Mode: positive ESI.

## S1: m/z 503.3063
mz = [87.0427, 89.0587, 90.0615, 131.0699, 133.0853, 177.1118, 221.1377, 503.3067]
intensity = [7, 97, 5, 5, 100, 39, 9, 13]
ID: C22H46O12, seen as [M+H]+. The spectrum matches undecaethylene glycol, OCCOCCOCCOCCOCCOCCOCCOCCOCCOCCOCCO (MSI level 2). Retention time: 152 s.
Peaks:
  87.0427 C4H7O2+
  89.0587 C4H9O2+ from *CCOCCO
  131.0699 C6H11O3+
  133.0853 C6H13O3+ from *CCOCCOCCO
  177.1118 C8H17O4+ from *CCOCCOCCOCCO
  221.1377 C10H21O5+ from *CCOCCOCCOCCOCCO
  503.3067 C22H47O12+ precursor

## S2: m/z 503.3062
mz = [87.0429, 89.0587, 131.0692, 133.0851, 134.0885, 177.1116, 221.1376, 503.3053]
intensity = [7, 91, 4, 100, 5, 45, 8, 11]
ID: undecaethylene glycol, C22H46O12, [M+H]+, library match (level 2). SMILES OCCOCCOCCOCCOCCOCCOCCOCCOCCOCCOCCO. Retention time: 153 s.
Peaks:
  87.0429 C4H7O2+
  89.0587 C4H9O2+ from *CCOCCO
  131.0692 C6H11O3+
  133.0851 C6H13O3+ from *CCOCCOCCO
  177.1116 C8H17O4+ from *CCOCCOCCOCCO
  221.1376 C10H21O5+ from *CCOCCOCCOCCOCCO
  503.3053 C22H47O12+ precursor

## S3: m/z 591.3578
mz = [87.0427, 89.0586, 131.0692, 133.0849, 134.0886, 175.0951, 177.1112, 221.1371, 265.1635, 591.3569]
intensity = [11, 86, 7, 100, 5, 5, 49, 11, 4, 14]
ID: Putatively HO-PEG13-OH (C26H54O14, [M+H]+): OCCOCCOCCOCCOCCOCCOCCOCCOCCOCCOCCOCCOCCO. Retention time: 157 s.
Peaks:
  87.0427 C4H7O2+
  89.0586 C4H9O2+ from *CCOCCO
  131.0692 C6H11O3+
  133.0849 C6H13O3+ from *CCOCCOCCO
  175.0951 C8H15O4+
  177.1112 C8H17O4+ from *CCOCCOCCOCCO
  221.1371 C10H21O5+ from *CCOCCOCCOCCOCCO
  265.1635 C12H25O6+ from *CCOCCOCCOCCOCCOCCO
  591.3569 C26H55O14+ precursor

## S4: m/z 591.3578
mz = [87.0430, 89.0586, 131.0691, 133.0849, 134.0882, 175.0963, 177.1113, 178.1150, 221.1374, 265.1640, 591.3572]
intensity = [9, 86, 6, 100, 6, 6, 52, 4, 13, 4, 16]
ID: C26H54O14, seen as [M+H]+. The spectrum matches HO-PEG13-OH, OCCOCCOCCOCCOCCOCCOCCOCCOCCOCCOCCOCCOCCO (MSI level 2). Retention time: 157 s.
Peaks:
  87.0430 C4H7O2+
  89.0586 C4H9O2+ from *CCOCCO
  131.0691 C6H11O3+
  133.0849 C6H13O3+ from *CCOCCOCCO
  175.0963 C8H15O4+
  177.1113 C8H17O4+ from *CCOCCOCCOCCO
  221.1374 C10H21O5+ from *CCOCCOCCOCCOCCO
  591.3572 C26H55O14+ precursor

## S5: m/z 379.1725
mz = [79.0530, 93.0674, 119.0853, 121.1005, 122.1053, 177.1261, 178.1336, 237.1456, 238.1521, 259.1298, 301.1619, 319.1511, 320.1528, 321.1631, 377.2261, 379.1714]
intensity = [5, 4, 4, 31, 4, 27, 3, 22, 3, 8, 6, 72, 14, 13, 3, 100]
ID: Likely formula C18H28O7 ([M+Na]+, ion C18H28NaO7+). Retention time: 204 s.
Peaks:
  79.0530 C6H7+
  119.0853 C9H11+
  121.1005 C9H13+
  177.1261 C12H17O+
  259.1298 C14H20NaO3+ loss of C4H8O4
  301.1619 C15H25O6+ loss of C3H3NaO
  319.1511 C18H23O5+ loss of H5NaO2
  379.1714 C18H28NaO7+ precursor

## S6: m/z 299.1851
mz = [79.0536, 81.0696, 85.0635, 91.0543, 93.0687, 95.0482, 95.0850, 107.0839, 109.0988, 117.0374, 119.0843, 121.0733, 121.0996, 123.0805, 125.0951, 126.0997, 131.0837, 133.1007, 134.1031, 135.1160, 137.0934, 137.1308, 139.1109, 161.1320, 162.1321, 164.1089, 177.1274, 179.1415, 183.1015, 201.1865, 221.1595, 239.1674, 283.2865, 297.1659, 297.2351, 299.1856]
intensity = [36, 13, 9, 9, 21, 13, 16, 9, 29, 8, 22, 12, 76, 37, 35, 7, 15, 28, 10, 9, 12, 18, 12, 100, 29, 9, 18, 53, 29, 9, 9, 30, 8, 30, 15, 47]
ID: Composition C16H27O5+; not identified further. Retention time: 208 s.
Structure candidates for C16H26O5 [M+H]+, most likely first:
  COC1OC2OC3(C)OC24C(CC3O)C(C)CCC4C1C (0.15)
  COC1OC(OC(C)=O)C23OCCC2C(C)CCC3C1C (0.15)
  CC(=O)OCCCC12OC1(C)CC(OC(C)=O)CC2(C)C (0.10)
  other (0.60)
Peaks:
  79.0536 C6H7+
  81.0696 C6H9+
  85.0635 C5H9O+
  91.0543 C7H7+
  93.0687 C7H9+
  95.0482 C6H7O+
  95.0850 C7H11+
  107.0839 C8H11+ loss of C8H16O5
  119.0843 C9H11+ loss of C7H16O5
  121.0996 C9H13+ loss of C7H14O5
  123.0805 C8H11O+ loss of C8H16O4
  125.0951 C8H13O+ loss of C8H14O4
  131.0837 C10H11+ loss of C6H16O5
  133.1007 C10H13+ loss of C6H14O5
  135.1160 C10H15+ loss of C6H12O5
  137.1308 C10H17+ loss of C6H10O5
  139.1109 C9H15O+ loss of C7H12O4
  161.1320 C12H17+ loss of C4H10O5
  179.1415 C12H19O+ loss of C4H8O4
  299.1856 C16H27O5+ precursor

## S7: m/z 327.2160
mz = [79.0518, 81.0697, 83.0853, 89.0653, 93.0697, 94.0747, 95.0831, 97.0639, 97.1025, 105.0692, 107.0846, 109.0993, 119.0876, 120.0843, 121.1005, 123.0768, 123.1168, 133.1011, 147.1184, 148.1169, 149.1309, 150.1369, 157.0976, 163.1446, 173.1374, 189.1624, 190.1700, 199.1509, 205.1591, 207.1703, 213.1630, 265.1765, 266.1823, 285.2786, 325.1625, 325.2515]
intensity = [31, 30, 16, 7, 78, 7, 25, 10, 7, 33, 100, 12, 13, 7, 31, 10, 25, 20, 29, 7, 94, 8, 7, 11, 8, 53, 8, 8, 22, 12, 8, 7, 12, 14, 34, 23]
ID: Likely formula C18H30O5 ([M+H]+, ion C18H31O5+). Retention time: 234 s.
Peaks:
  81.0697 C6H9+
  83.0853 C6H11+
  93.0697 C7H9+
  97.0639 C6H9O+
  105.0692 C8H9+
  107.0846 C8H11+
  121.1005 C9H13+
  123.1168 C9H15+
  133.1011 C10H13+ loss of C8H18O5
  149.1309 C11H17+ loss of C7H14O5
  189.1624 C14H21+ loss of C4H10O5
  213.1630 C16H21+ loss of C2H10O5

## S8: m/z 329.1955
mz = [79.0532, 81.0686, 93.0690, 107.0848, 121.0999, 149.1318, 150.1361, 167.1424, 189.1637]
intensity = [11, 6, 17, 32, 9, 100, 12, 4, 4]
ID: Likely formula C17H28O6 ([M+H]+, ion C17H29O6+). Retention time: 235 s.
Peaks:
  79.0532 C6H7+
  81.0686 C6H9+
  93.0690 C7H9+
  107.0848 C8H11+
  121.0999 C9H13+
  149.1318 C11H17+ loss of C6H12O6
  167.1424 C11H19O+ loss of C6H10O5

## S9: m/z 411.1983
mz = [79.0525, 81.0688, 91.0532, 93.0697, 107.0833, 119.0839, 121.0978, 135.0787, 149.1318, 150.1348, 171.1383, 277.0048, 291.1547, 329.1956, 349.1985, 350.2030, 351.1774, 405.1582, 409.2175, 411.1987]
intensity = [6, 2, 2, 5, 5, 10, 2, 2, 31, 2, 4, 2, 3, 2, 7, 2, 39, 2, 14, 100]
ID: Likely formula C19H32O8 ([M+Na]+, ion C19H32NaO8+). Retention time: 236 s.
Peaks:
  81.0688 C6H9+
  91.0532 C7H7+
  93.0697 C7H9+
  119.0839 C9H11+
  135.0787 C9H11O+
  149.1318 C11H17+
  291.1547 C15H24NaO4+ loss of C4H8O4
  351.1774 C19H27O6+ loss of H5NaO2
  411.1987 C19H32NaO8+ precursor

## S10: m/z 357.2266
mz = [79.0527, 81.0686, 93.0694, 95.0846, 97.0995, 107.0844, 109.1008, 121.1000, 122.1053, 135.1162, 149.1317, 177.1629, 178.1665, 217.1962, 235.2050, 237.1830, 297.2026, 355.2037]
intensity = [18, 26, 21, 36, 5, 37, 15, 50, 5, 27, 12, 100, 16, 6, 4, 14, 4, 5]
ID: Likely formula C19H32O6 ([M+H]+, ion C19H33O6+). Retention time: 267 s.
Peaks:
  79.0527 C6H7+
  81.0686 C6H9+
  93.0694 C7H9+
  95.0846 C7H11+
  107.0844 C8H11+
  109.1008 C8H13+
  121.1000 C9H13+
  135.1162 C10H15+
  149.1317 C11H17+
  177.1629 C13H21+ loss of C6H12O6
  235.2050 C16H27O+ loss of C3H6O5
  237.1830 C15H25O2+ loss of C4H8O4

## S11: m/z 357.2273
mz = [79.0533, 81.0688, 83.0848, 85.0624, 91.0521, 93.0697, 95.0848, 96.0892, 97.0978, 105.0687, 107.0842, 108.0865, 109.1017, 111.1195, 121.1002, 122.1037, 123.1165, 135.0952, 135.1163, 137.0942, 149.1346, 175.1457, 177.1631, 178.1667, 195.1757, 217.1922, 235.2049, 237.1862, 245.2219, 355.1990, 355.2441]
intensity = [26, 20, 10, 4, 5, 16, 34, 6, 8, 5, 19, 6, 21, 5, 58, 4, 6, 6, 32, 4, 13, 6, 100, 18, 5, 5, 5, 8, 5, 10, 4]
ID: Likely formula C19H32O6 ([M+H]+, ion C19H33O6+). Retention time: 268 s.
Peaks:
  79.0533 C6H7+
  81.0688 C6H9+
  83.0848 C6H11+
  93.0697 C7H9+
  95.0848 C7H11+
  105.0687 C8H9+
  107.0842 C8H11+
  121.1002 C9H13+
  123.1165 C9H15+
  135.1163 C10H15+
  177.1631 C13H21+ loss of C6H12O6
  235.2049 C16H27O+ loss of C3H6O5

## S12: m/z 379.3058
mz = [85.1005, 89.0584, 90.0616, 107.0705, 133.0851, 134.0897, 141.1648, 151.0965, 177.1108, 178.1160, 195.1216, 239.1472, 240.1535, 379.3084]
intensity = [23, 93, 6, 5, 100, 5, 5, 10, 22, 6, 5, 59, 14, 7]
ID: Likely formula C20H42O6 ([M+H]+, ion C20H43O6+). Retention time: 278 s.
Structure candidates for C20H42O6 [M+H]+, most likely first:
  2-[2-[2-[2-(2-decoxyethoxy)ethoxy]ethoxy]ethoxy]ethanol, CCCCCCCCCCOCCOCCOCCOCCOCCO (0.43)
  CCCCCCCCC(C)OCCOCCOCCOCCOCCO (0.17)
  CCCCCCC(C)CCOCCOCCOCCOCCOCCO (0.04)
  other (0.36)
Peaks:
  85.1005 C6H13+
  89.0584 C4H9O2+
  107.0705 C4H11O3+
  133.0851 C6H13O3+
  151.0965 C6H15O4+
  177.1108 C8H17O4+
  195.1216 C8H19O5+ loss of C12H24O
  239.1472 C10H23O6+ loss of C10H20

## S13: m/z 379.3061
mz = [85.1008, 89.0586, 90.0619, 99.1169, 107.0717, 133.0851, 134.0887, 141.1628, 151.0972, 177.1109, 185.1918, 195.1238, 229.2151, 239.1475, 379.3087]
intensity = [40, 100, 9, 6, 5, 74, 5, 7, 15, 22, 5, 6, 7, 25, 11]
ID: Likely formula C20H42O6 ([M+H]+, ion C20H43O6+). Class: Organooxygen compounds. Retention time: 280 s.
Structure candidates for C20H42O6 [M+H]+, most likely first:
  2-[2-[2-[2-(2-decoxyethoxy)ethoxy]ethoxy]ethoxy]ethanol, CCCCCCCCCCOCCOCCOCCOCCOCCO (0.43)
  CCCCCCCCC(C)OCCOCCOCCOCCOCCO (0.17)
  CCCCCCC(C)CCOCCOCCOCCOCCOCCO (0.04)
  other (0.36)
Peaks:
  85.1008 C6H13+
  89.0586 C4H9O2+
  99.1169 C7H15+
  133.0851 C6H13O3+
  141.1628 C10H21+
  177.1109 C8H17O4+
  229.2151 C14H29O2+ loss of C6H14O4
  239.1475 C10H23O6+ loss of C10H20

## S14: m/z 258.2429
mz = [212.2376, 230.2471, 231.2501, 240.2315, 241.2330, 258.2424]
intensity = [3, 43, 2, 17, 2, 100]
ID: Likely formula C15H31NO2 ([M+H]+, ion C15H32NO2+). Retention time: 284 s.
Peaks:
  230.2471 C14H32NO+ loss of CO
  240.2315 C15H30NO+ loss of H2O
  258.2424 C15H32NO2+ precursor

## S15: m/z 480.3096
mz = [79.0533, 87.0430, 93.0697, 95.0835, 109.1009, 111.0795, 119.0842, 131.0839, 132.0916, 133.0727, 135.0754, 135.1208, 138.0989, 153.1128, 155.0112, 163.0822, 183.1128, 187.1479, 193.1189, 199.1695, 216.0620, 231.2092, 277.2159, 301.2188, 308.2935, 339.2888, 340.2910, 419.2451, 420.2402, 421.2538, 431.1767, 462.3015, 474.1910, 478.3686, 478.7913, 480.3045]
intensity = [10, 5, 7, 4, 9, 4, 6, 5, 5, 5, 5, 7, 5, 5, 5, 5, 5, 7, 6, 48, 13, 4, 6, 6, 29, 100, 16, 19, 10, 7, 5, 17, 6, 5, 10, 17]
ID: Level 3: LPE 18:1 | C23H46NO7P | [M+H]+. Retention time: 295 s.
Peaks:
  79.0533 C6H7+
  87.0430 C4H7O2+
  93.0697 C7H9+
  109.1009 C8H13+
  111.0795 C7H11O+
  119.0842 C9H11+
  131.0839 C10H11+
  183.1128 C7H20O3P+
  187.1479 C14H19+
  216.0620 C5H15NO6P+
  231.2092 C17H27+
  308.2935 C20H38NO+ loss of C3H9O6P
  480.3045 C23H47NO7P+ precursor

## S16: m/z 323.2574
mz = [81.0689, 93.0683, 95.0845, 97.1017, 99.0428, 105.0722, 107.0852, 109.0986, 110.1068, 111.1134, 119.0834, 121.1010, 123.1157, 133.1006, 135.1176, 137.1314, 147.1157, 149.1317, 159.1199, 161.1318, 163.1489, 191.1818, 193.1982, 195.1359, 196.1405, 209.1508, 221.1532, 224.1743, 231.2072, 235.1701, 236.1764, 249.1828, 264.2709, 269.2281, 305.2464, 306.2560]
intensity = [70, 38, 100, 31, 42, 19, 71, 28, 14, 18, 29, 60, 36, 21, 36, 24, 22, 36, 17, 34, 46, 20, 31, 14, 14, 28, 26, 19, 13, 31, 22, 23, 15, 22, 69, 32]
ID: Composition C20H35O3+; not identified further. Retention time: 315 s.
Peaks:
  81.0689 C6H9+
  95.0845 C7H11+
  99.0428 C5H7O2+
  107.0852 C8H11+
  121.1010 C9H13+
  123.1157 C9H15+
  133.1006 C10H13+ loss of C10H22O3
  137.1314 C10H17+ loss of C10H18O3
  147.1157 C11H15+ loss of C9H20O3
  149.1317 C11H17+ loss of C9H18O3
  161.1318 C12H17+ loss of C8H18O3
  195.1359 C12H19O2+ loss of C8H16O
  236.1764 C15H24O2+•
  249.1828 C16H25O2+ loss of C4H10O
  305.2464 C20H33O2+ loss of H2O

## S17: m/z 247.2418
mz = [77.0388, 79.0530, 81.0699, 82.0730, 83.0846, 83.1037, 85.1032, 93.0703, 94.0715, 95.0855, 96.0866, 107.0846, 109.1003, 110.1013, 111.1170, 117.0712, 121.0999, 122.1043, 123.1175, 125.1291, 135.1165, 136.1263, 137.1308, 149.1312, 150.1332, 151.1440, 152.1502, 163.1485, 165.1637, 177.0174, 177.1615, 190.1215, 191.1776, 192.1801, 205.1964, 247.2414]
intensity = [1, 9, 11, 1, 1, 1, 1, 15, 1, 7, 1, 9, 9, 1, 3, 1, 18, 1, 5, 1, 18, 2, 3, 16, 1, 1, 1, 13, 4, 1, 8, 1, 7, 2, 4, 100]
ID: Composition C18H31+; not identified further. Retention time: 320 s.
Peaks:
  77.0388 C6H5+ loss of C12H26
  79.0530 C6H7+ loss of C12H24
  81.0699 C6H9+ loss of C12H22
  83.0846 C6H11+ loss of C12H20
  95.0855 C7H11+ loss of C11H20
  107.0846 C8H11+ loss of C10H20
  109.1003 C8H13+ loss of C10H18
  111.1170 C8H15+ loss of C10H16
  121.0999 C9H13+ loss of C9H18
  135.1165 C10H15+ loss of C8H16
  137.1308 C10H17+ loss of C8H14
  149.1312 C11H17+ loss of C7H14
  191.1776 C14H23+ loss of C4H8
  247.2414 C18H31+ precursor

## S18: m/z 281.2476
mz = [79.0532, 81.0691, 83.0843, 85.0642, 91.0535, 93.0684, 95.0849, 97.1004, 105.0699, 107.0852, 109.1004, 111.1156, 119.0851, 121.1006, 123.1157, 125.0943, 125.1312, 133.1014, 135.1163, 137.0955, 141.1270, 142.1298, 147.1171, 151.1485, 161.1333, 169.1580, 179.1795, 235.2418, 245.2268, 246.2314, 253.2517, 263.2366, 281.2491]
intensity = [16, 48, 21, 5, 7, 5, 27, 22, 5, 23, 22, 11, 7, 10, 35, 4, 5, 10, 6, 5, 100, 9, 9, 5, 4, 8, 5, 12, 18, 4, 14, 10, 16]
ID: Composition C18H33O2+; not identified further. Retention time: 331 s.
Peaks:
  79.0532 C6H7+
  81.0691 C6H9+
  83.0843 C6H11+ loss of C12H22O2
  85.0642 C5H9O+ loss of C13H24O
  91.0535 C7H7+ loss of C11H26O2
  93.0684 C7H9+ loss of C11H24O2
  95.0849 C7H11+ loss of C11H22O2
  97.1004 C7H13+ loss of C11H20O2
  105.0699 C8H9+ loss of C10H24O2
  107.0852 C8H11+ loss of C10H22O2
  109.1004 C8H13+ loss of C10H20O2
  111.1156 C8H15+ loss of C10H18O2
  119.0851 C9H11+ loss of C9H22O2
  121.1006 C9H13+ loss of C9H20O2
  123.1157 C9H15+ loss of C9H18O2
  125.0943 C8H13O+ loss of C10H20O
  125.1312 C9H17+ loss of C9H16O2
  135.1163 C10H15+ loss of C8H18O2
  137.0955 C9H13O+ loss of C9H20O
  141.1270 C9H17O+ loss of C9H16O
  169.1580 C11H21O+ loss of C7H12O
  253.2517 C17H33O+ loss of CO

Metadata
Species: Homo sapiens
Acquired on: maXis
Study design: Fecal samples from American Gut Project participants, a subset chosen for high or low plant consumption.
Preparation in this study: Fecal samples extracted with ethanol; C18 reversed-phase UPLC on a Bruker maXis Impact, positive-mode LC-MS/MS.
Run details: material: feces; extract: ethanol; method: C18 RP-UPLC, Bruker maXis Impact, positive mode
Study: AGP high/low plant consumption subset
Repository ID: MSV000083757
